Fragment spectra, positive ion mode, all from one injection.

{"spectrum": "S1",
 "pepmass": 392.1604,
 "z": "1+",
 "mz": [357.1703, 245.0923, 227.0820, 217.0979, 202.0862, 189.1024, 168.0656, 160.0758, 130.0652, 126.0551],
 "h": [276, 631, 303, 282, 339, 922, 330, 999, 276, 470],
 "label": ["", "C13H13N2O3+", "C13H11N2O2+", "C12H13N2O2+", "C12H12NO2+", "C11H13N2O+", "C8H10NO3+", "C10H10NO+", "C9H8N+", "C6H8NO2+"]}
ID: Likely formula C22H21N3O4 ([M+H]+, ion C22H22N3O4+). Observed at 6.9 min.
Candidates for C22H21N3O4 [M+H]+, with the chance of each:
  N#CCCOc1ccc(C2OC(c3c[nH]c4ccccc34)C(=O)NC2CO)cc1: 22%
  something else: 78%

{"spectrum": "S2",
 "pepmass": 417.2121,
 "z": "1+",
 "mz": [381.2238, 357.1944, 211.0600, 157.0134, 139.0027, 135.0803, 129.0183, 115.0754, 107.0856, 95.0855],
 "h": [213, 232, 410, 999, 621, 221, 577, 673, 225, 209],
 "label": ["", "", "C10H11O5+", "C6H5O5+", "", "C9H11O+", "C5H5O4+", "C6H11O2+", "C8H11+", "C7H11+"]}
ID: The ion is C20H33O9+. Observed at 7.8 min.

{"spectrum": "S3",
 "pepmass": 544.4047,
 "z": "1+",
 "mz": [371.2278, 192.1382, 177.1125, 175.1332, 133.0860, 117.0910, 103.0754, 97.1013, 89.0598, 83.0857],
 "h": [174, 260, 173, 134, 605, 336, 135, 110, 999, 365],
 "label": ["C16H35O9+", "C12H18NO+", "C8H17O4+", "C9H19O3+", "C6H13O3+", "C6H13O2+", "C5H11O2+", "C7H13+", "C4H9O2+", "C6H11+"]}
ID: The ion is C26H58NO10+. Observed at 7.9 min.

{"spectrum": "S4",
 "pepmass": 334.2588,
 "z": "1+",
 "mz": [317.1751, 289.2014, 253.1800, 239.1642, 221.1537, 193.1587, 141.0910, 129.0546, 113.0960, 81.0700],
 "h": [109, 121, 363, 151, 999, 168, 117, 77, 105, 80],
 "label": ["", "C15H29O5+ (loss of C2H7N)", "C15H25O3+ (loss of C2H11NO2)", "C14H23O3+ (loss of C3H13NO2)", "C14H21O2+", "", "C8H13O2+", "C6H9O3+", "C7H13O+", "C6H9+"]}
ID: Likely formula C17H32O5 ([M+NH4]+, ion C17H36NO5+). Observed at 8.1 min.

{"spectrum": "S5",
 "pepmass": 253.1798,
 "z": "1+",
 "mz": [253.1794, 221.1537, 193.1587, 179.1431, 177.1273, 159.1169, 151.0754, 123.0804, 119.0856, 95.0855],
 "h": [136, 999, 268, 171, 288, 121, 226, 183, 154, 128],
 "label": ["C15H25O3+ precursor", "C14H21O2+ (loss of CH4O)", "C13H21O+ (loss of C2H4O2)", "C12H19O+ (loss of C3H6O2)", "C12H17O+ (loss of C3H8O2)", "C12H15+ (loss of C3H10O3)", "C9H11O2+", "C8H11O+", "C9H11+", "C7H11+"]}
ID: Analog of Methyl jasmonate (CCC=CCC1C(=O)CCC1CC(=O)OC); mass difference +28.0313, +C2H4. Ion C15H25O3+, neutral C15H24O3. The scaffold is a hypothesis. Possibly an in-source product of S4. Observed at 8.2 min.

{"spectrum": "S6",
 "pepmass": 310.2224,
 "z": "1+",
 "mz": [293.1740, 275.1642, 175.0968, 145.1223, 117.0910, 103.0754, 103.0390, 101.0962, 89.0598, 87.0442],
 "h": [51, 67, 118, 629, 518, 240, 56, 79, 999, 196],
 "label": ["", "", "", "C8H17O2+", "C6H13O2+", "C5H11O2+", "C4H7O3+", "C6H13O+", "C4H9O2+", "C4H7O2+"]}
ID: Likely formula C14H28O6 ([M+NH4]+, ion C14H32NO6+). Observed at 8.3 min.
Candidates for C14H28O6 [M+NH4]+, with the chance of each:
  CCCCOCCOCCOCC(=O)OCCOCC (in silico): 8%
  ethyl 2-[2-[2-(2-butoxyethoxy)ethoxy]ethoxy]acetate, CCCCOCCOCCOCCOCC(=O)OCC: 5%
  something else: 87%

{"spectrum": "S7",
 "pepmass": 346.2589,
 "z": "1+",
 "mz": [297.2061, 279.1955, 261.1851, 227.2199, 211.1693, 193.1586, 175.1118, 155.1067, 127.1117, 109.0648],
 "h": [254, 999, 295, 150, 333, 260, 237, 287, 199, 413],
 "label": ["C17H29O4+ (loss of CH7NO)", "C17H27O3+ (loss of CH9NO2)", "C17H25O2+ (loss of CH11NO3)", "", "C13H23O2+", "", "C12H15O+", "C9H15O2+", "C8H15O+", "C7H9O+"]}
ID: Likely formula C18H32O5 ([M+NH4]+, ion C18H36NO5+). Observed at 8.5 min.

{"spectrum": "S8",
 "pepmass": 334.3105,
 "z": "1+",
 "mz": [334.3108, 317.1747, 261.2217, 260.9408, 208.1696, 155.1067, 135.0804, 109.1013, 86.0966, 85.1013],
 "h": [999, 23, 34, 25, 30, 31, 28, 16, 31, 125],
 "label": ["C22H40NO+ precursor", "", "C18H29O+ (loss of C4H11N)", "", "C13H22NO+", "", "C9H11O+", "C8H13+", "C5H12N+", "C6H13+"]}
ID: The ion is C22H40NO+. Observed at 9.5 min.

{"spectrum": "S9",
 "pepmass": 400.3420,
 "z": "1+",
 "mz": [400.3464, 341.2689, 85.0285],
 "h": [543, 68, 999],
 "label": ["C23H46NO4+ precursor", "C20H37O4+ (loss of C3H9N)", "C4H5O2+"]}
ID: Lipid CAR 16:0 (C23H45NO4, [M+H]+), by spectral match. Observed at 10.1 min.

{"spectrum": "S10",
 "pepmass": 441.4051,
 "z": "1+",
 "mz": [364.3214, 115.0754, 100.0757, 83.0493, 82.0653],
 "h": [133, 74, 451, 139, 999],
 "label": ["C23H42NO2+ (loss of C3H11NO)", "C6H11O2+", "C5H10NO+", "C5H7O+", "C5H8N+"]}
ID: Tentative composition C26H53N2O3+. Observed at 11.4 min.

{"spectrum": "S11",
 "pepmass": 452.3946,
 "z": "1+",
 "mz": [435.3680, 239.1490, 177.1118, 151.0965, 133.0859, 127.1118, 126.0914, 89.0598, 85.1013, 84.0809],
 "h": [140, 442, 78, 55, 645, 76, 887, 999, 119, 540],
 "label": ["C24H51O6+ (loss of NH3)", "C10H23O6+", "", "C6H15O4+", "", "C8H15O+", "", "", "C6H13+", ""]}
ID: The ion is C24H54NO6+. Observed at 11.5 min.

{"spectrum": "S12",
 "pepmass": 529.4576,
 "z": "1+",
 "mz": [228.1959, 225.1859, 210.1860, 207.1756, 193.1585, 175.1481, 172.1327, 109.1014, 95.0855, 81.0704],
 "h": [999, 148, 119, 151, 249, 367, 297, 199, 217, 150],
 "label": ["C13H26NO2+", "C14H25O2+", "C13H24NO+", "", "C13H21O+", "C13H19+", "C9H18NO2+", "C8H13+", "C7H11+", "C6H9+"]}
ID: The ion is C30H61N2O5+. This ion alone may not settle the call. Observed at 11.5 min.

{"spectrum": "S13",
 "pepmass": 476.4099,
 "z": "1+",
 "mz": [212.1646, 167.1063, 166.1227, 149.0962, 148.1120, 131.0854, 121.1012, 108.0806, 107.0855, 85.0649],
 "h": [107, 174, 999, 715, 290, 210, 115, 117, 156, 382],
 "label": ["C12H22NO2+", "C10H15O2+", "C10H16NO+", "C10H13O+", "C10H14N+", "C10H11+", "C9H13+", "C7H10N+", "C8H11+", "C5H9O+"]}
ID: Likely formula C30H53NO3 ([M+H]+, ion C30H54NO3+). Observed at 11.8 min.

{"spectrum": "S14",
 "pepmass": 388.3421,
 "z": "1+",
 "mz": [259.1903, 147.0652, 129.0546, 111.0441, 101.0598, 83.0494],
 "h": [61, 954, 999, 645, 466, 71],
 "label": ["C14H27O4+", "C6H11O4+", "C6H9O3+", "C6H7O2+", "C5H9O2+", "C5H7O+"]}
ID: The ion is C22H46NO4+. Observed at 12.0 min.

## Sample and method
Source given for the study: environmental samples
MS platform: Q Exactive
Study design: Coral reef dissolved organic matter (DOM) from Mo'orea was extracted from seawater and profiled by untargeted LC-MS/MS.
Method: Q Exactive LC-MS/MS, PPL extract
Material: seawater DOM (PPL extract)
Setting: coral reef, Mo'orea
Title: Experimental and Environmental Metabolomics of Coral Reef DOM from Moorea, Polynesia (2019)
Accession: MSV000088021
